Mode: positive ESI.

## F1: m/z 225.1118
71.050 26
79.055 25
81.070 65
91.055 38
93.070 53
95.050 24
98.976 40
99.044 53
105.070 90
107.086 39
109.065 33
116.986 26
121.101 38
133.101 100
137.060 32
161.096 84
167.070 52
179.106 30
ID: Peaks explained: 161.096 C11H13O+, 133.101 C10H13+, 105.070 C8H9+. C12H17O4+; most likely C12H16O4 as [M+H]+. No structure assigned. CE 27.5.

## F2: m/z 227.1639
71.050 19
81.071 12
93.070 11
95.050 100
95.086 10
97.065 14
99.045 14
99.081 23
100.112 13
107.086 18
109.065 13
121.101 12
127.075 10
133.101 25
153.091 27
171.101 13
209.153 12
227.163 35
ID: Peaks explained: 153.091 C9H13O2+, 133.101 C10H13+, 99.081 C6H11O+, 95.050 C6H7O+. C13H23O3+; most likely C13H22O3 as [M+H]+. No structure assigned. CE 27.5.

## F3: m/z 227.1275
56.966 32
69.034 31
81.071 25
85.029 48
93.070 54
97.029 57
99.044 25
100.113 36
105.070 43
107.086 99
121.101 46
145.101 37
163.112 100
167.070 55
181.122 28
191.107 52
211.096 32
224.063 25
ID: C12H19O4+; most likely C12H18O4 as [M+H]+. No structure assigned. CE 27.5.
Ranked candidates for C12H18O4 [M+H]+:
- Senkyunolide N, CCCCC1OC(=O)C2=C1CCC(O)C2O 0.06
- Chloriolide, CC1CCCC(O)C=CC(O)C=CC(=O)O1 0.05
- not listed 0.89

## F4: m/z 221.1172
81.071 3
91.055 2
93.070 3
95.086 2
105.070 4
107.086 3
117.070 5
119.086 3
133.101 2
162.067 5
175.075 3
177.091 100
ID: Fragment formulas: 177.091 C11H13O2+, 117.070 C9H9+. The ion is C13H17O3+. CE 27.5.

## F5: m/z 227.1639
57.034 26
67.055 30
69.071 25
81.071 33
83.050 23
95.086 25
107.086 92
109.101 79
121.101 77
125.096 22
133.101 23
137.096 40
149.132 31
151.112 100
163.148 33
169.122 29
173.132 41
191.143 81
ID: Fragments: 191.143 C13H19O+, 173.132 C13H17+, 151.112 C10H15O+, 121.101 C9H13+, 109.101 C8H13+, 107.086 C8H11+. C13H23O3+; most likely C13H22O3 as [M+H]+. No structure assigned. CE 27.5.

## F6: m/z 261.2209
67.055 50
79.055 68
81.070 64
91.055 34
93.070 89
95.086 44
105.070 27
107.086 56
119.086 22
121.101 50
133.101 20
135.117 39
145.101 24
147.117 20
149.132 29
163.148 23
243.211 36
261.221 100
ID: Main product ions: 107.086 C8H11+, 93.070 C7H9+, 81.070 C6H9+, 79.055 C6H7+. The ion is C18H29O+. CE 27.5.

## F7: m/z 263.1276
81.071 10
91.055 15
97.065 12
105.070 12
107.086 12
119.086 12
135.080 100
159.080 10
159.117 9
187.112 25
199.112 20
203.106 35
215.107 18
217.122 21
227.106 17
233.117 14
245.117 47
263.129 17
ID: Fragment formulas: 245.117 C15H17O3+, 135.080 C9H11O+. The ion is C15H19O4+. CE 27.5.

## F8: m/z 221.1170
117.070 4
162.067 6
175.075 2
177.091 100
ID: Assigned ions: 177.091 C11H13O2+, 117.070 C9H9+. The ion is C13H17O3+. CE 27.5.

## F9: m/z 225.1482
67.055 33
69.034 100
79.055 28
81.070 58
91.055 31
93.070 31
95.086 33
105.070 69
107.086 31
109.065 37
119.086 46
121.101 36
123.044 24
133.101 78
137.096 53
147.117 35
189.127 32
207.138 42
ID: Fragment formulas: 133.101 C10H13+, 105.070 C8H9+, 81.070 C6H9+, 69.034 C4H5O+. C13H21O3+; most likely C13H20O3 as [M+H]+. No structure assigned. CE 27.5.

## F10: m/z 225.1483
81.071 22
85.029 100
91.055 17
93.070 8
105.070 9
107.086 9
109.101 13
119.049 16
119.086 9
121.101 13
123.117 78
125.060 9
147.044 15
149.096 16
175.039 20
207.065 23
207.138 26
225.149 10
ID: Fragments: 207.138 C13H19O2+, 123.117 C9H15+, 85.029 C4H5O2+, 81.071 C6H9+. The ion is C13H21O3+. CE 27.5.

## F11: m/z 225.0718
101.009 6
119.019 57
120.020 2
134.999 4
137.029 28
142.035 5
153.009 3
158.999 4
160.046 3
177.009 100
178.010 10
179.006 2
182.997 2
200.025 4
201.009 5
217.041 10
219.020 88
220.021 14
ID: No confident match or formula. CE 27.5.

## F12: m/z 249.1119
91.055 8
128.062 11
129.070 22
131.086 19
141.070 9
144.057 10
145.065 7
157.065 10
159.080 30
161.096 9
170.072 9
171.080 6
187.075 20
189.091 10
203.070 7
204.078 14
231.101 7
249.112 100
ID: Fragments: 189.091 C12H13O2+, 187.075 C12H11O2+, 159.080 C11H11O+, 157.065 C11H9O+, 131.086 C10H11+, 129.070 C10H9+. The ion is C14H17O4+. CE 27.5.

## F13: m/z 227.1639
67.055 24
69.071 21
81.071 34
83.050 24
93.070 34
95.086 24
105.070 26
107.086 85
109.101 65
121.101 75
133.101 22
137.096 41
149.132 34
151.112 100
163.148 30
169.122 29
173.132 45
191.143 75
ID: Peaks explained: 151.112 C10H15O+, 121.101 C9H13+, 107.086 C8H11+. C13H23O3+; most likely C13H22O3 as [M+H]+. No structure assigned. CE 27.5.

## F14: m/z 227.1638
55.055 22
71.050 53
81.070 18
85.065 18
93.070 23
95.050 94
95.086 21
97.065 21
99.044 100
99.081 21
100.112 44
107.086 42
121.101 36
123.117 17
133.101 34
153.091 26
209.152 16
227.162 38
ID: Fragment formulas: 99.044 C5H7O2+, 95.050 C6H7O+, 71.050 C4H7O+. C13H23O3+; most likely C13H22O3 as [M+H]+. No structure assigned. CE 27.5.

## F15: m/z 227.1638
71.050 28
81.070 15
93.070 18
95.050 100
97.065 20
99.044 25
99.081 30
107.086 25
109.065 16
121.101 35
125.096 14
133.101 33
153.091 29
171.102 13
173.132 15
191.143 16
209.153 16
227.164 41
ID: Assigned ions: 133.101 C10H13+, 121.101 C9H13+, 95.050 C6H7O+. C13H23O3+; most likely C13H22O3 as [M+H]+. No structure assigned. CE 27.5.

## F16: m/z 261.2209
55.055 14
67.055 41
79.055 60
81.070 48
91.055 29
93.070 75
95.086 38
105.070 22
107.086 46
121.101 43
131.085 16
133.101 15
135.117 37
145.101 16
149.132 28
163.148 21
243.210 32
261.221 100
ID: Fragment formulas: 93.070 C7H9+, 81.070 C6H9+, 79.055 C6H7+. The ion is C18H29O+. CE 27.5.

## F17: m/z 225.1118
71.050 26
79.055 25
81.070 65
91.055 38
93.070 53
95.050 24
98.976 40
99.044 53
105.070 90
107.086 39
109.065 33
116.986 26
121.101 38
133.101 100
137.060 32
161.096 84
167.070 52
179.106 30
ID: C12H17O4+; most likely C12H16O4 as [M+H]+. No structure assigned. CE 27.5.

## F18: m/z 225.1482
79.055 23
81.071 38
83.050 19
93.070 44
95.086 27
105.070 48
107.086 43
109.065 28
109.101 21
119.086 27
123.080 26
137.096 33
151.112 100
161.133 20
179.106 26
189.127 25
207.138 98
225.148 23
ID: Fragments: 207.138 C13H19O2+, 151.112 C10H15O+, 105.070 C8H9+. C13H21O3+; most likely C13H20O3 as [M+H]+. No structure assigned. CE 27.5.

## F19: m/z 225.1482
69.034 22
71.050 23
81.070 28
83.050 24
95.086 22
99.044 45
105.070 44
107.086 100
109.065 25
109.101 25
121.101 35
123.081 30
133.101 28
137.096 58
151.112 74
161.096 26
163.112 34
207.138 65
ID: Peaks explained: 207.138 C13H19O2+, 151.112 C10H15O+, 137.096 C9H13O+, 107.086 C8H11+. C13H21O3+; most likely C13H20O3 as [M+H]+. No structure assigned. CE 27.5.

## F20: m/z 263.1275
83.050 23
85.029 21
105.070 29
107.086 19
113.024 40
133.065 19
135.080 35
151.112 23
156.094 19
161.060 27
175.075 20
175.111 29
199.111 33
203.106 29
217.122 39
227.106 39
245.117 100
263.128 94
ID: Fragment formulas: 245.117 C15H17O3+, 113.024 C5H5O3+. C15H19O4+; most likely C15H18O4 as [M+H]+. No structure assigned. CE 27.5.

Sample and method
Source given for the study: Kadsura longipedunculata
Acquired on: Q Exactive
Title: Reference metabolome of Kadsura longipedunculata, several tissues, redundant spectra removed
